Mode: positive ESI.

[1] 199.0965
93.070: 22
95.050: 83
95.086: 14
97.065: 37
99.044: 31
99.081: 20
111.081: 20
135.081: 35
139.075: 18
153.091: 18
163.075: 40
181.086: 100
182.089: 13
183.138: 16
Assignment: Ion C10H15O4+, likely [M+H]+ of C10H14O4; structure open. Estimated probability 0.97. It comes off at 116 s.
Peaks: 181.086: C10H13O3+ | 163.075: C10H11O2+ | 153.091: C9H13O2+ | 139.075: C8H11O2+ | 111.081: C7H11O+ | 99.081: C6H11O+ | 99.044: C5H7O2+ | 97.065: C6H9O+ | 95.086: C7H11+ | 95.050: C6H7O+ | 93.070: C7H9+
Structure candidates for C10H14O4 [M+H]+, most likely first: 1-(2-methyl-5-oxooxolan-2-yl)pentane-1,4-dione, CC(=O)CCC(=O)C1(C)CCC(=O)O1: 0.10 | 1,2-Dihydroxymint lactone, CC1=C2CCC(C)(O)C(O)C2OC1=O: 0.03 | none of these: 0.87

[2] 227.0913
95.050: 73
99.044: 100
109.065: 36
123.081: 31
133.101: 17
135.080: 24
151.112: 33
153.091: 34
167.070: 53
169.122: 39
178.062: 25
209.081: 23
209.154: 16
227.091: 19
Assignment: Composition C11H15O5+; not identified further. Estimated probability 0.99. It comes off at 116 s.
Peaks: 227.091: C11H15O5+ (precursor) | 209.081: C11H13O4+ | 178.062: C10H10O3+• | 167.070: C9H11O3+ | 153.091: C9H13O2+ | 109.065: C7H9O+ | 99.044: C5H7O2+ | 95.050: C6H7O+

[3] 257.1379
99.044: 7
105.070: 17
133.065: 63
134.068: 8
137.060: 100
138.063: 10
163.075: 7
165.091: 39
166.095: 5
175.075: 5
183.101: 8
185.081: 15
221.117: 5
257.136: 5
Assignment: Ion C13H21O5+, likely [M+H]+ of C13H20O5; structure open. Estimated probability 0.97. It comes off at 115 s.
Peaks: 257.136: C13H21O5+ (precursor) | 221.117: C13H17O3+ | 185.081: C9H13O4+ | 183.101: C10H15O3+ | 175.075: C11H11O2+ | 165.091: C10H13O2+ | 163.075: C10H11O2+ | 137.060: C8H9O2+ | 133.065: C9H9O+ | 105.070: C8H9+ | 99.044: C5H7O2+
Structure candidates for C13H20O5 [M+H]+, most likely first: 2-[4-(3-Hydroxypropyl)-2-methoxyphenoxy]-1,3-propanediol, COc1cc(CCCO)ccc1OC(CO)CO: 0.18 | none of these: 0.82

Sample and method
Listed for the study as a whole: Homo sapiens, environmental samples
Mass spectrometer: Orbitrap (Q-Exactive)
Preparation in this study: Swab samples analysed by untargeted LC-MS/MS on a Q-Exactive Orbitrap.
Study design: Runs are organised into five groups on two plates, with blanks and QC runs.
Sample: material: swab
